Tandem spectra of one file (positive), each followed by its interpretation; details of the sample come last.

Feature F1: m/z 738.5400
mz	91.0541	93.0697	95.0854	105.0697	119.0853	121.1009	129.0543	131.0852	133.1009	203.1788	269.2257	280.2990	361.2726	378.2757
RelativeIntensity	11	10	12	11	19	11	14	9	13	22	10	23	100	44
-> The ion is C42H77NO7P+. Confidence 1.00. Observed at 3390 s.
Peaks: 91.0541 C7H7+; 93.0697 C7H9+; 95.0854 C7H11+; 105.0697 C8H9+; 119.0853 C9H11+; 121.1009 C9H13+; 129.0543 C6H9O3+; 131.0852 C10H11+; 133.1009 C10H13+; 203.1788 C15H23+; 269.2257 C20H29+; 280.2990 C19H38N+; 361.2726 C23H37O3+; 378.2757 C19H41NO4P+

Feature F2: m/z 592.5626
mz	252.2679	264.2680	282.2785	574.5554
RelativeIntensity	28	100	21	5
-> Head-group and chain ions give ceramide: Cer 18:1;O2/20:1, C38H73NO3, [M+H]+. Double-bond positions are not determined. Observed at 3458 s.
Peaks: 252.2679 C17H34N+; 264.2680 C18H34N+; 282.2785 C18H36NO+; 574.5554 C38H72NO2+ (H2O lost)

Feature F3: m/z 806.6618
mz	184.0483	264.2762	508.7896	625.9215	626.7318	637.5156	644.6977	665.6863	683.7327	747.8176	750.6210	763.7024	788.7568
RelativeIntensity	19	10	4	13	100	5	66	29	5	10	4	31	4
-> Not annotated. Observed at 3402 s.

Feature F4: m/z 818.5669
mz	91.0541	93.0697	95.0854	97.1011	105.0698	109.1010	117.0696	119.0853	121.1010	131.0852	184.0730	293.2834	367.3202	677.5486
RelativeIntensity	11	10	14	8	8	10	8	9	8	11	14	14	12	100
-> The ion is C47H81NO8P+. Confidence 1.00. Observed at 3355 s.
Peaks: 91.0541 C7H7+; 93.0697 C7H9+; 95.0854 C7H11+; 97.1011 C7H13+; 105.0698 C8H9+; 109.1010 C8H13+; 117.0696 C9H9+; 119.0853 C9H11+; 121.1010 C9H13+; 131.0852 C10H11+; 184.0730 C5H15NO4P+; 293.2834 C20H37O+; 367.3202 C23H43O3+; 677.5486 C45H73O4+

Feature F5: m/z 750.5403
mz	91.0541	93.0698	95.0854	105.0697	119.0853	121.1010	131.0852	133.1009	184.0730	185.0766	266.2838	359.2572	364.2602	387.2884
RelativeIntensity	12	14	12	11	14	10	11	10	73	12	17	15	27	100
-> The ion is C43H77NO7P+. Confidence 1.00. Observed at 3369 s.
Peaks: 91.0541 C7H7+; 93.0698 C7H9+; 95.0854 C7H11+; 105.0697 C8H9+; 119.0853 C9H11+; 121.1010 C9H13+; 131.0852 C10H11+; 133.1009 C10H13+; 184.0730 C5H15NO4P+; 266.2838 C18H36N+; 359.2572 C23H35O3+; 364.2602 C18H39NO4P+; 387.2884 C25H39O3+

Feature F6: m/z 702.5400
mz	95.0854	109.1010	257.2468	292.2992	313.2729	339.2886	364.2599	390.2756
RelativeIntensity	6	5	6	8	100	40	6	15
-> The ion is C39H77NO7P+. Confidence 0.99. Observed at 3431 s.
Peaks: 95.0854 C7H11+; 109.1010 C8H13+; 257.2468 C16H33O2+; 292.2992 C20H38N+; 313.2729 C19H37O3+; 339.2886 C21H39O3+; 364.2599 C18H39NO4P+; 390.2756 C20H41NO4P+

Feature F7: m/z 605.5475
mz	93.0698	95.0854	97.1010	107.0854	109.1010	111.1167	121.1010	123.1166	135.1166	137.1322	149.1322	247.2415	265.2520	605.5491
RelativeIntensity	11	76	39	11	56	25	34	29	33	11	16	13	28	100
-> Ion C39H73O4+, likely [M+H-H2O]+ of C39H74O5; structure open. Confidence 0.95. Observed at 3412 s.
Peaks: 93.0698 C7H9+; 95.0854 C7H11+; 97.1010 C7H13+; 107.0854 C8H11+; 109.1010 C8H13+; 111.1167 C8H15+; 121.1010 C9H13+; 123.1166 C9H15+; 135.1166 C10H15+; 137.1322 C10H17+; 149.1322 C11H17+; 247.2415 C18H31+; 265.2520 C18H33O+; 605.5491 C39H73O4+ precursor

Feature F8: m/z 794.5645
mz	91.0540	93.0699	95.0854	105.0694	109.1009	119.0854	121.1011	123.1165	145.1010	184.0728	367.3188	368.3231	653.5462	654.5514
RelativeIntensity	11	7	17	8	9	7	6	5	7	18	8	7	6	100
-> The ion is C45H81NO8P+. Confidence 0.98. Observed at 3399 s.
Peaks: 91.0540 C7H7+; 93.0699 C7H9+; 95.0854 C7H11+; 105.0694 C8H9+; 109.1009 C8H13+; 119.0854 C9H11+; 121.1011 C9H13+; 123.1165 C9H15+; 145.1010 C11H13+; 184.0728 C5H15NO4P+; 367.3188 C23H43O3+

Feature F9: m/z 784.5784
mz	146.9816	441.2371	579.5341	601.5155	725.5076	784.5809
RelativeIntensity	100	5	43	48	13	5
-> Ion formula probably C42H84NNaO8P+. Class: Glycerophospholipids. Confidence 0.63. Observed at 3422 s.
Peaks: 146.9816 C2H5NaO4P+; 441.2371 C21H39NaO6P+; 579.5341 C37H71O4+; 725.5076 C39H75NaO8P+ (C3H9N lost); 784.5809 C42H84NNaO8P+ precursor

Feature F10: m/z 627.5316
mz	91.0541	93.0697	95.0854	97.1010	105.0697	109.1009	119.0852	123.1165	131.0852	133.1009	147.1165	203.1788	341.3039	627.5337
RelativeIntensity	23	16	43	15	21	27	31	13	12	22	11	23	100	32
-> Ion C41H71O4+, likely [M+H-H2O]+ of C41H72O5; structure open. Class: Glycerolipids. Confidence 0.95. Observed at 3371 s.
Peaks: 91.0541 C7H7+; 93.0697 C7H9+; 95.0854 C7H11+; 97.1010 C7H13+; 105.0697 C8H9+; 109.1009 C8H13+; 119.0852 C9H11+; 123.1165 C9H15+; 131.0852 C10H11+; 133.1009 C10H13+; 147.1165 C11H15+; 203.1788 C15H23+; 341.3039 C21H41O3+; 627.5337 C41H71O4+ precursor

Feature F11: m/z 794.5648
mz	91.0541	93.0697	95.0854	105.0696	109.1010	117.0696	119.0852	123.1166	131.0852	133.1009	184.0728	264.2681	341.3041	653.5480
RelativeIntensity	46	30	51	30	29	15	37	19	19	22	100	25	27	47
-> The ion is C45H81NO8P+. Class: Glycerophospholipids. Confidence 1.00. Observed at 3440 s.
Peaks: 91.0541 C7H7+; 93.0697 C7H9+; 95.0854 C7H11+; 105.0696 C8H9+; 109.1010 C8H13+; 117.0696 C9H9+; 119.0852 C9H11+; 123.1166 C9H15+; 131.0852 C10H11+; 133.1009 C10H13+; 184.0728 C5H15NO4P+; 264.2681 C18H34N+; 341.3041 C21H41O3+

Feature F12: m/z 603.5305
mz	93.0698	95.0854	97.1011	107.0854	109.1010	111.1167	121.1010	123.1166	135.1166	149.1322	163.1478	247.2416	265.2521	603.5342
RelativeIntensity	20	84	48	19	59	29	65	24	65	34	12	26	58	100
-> Ion C39H71O4+, likely [M+H-H2O]+ of C39H72O5; structure open. Confidence 0.96. Observed at 3362 s.
Peaks: 93.0698 C7H9+; 95.0854 C7H11+; 97.1011 C7H13+; 107.0854 C8H11+; 109.1010 C8H13+; 111.1167 C8H15+; 121.1010 C9H13+; 123.1166 C9H15+; 135.1166 C10H15+; 149.1322 C11H17+; 163.1478 C12H19+; 247.2416 C18H31+; 265.2521 C18H33O+; 603.5342 C39H71O4+ precursor

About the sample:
Organism: Mus musculus
Mass spectrometer: LTQ Orbitrap Velos
Preparation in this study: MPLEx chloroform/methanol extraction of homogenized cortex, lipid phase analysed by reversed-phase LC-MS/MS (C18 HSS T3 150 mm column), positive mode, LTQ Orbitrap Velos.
Material: brain cortex
Treatment: West Nile virus E218A mutant
Strain: C57BL/6J
Time: 4 days
Method: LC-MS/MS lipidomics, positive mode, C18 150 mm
Extract: MPLEx chloroform/methanol, lipid phase
Project: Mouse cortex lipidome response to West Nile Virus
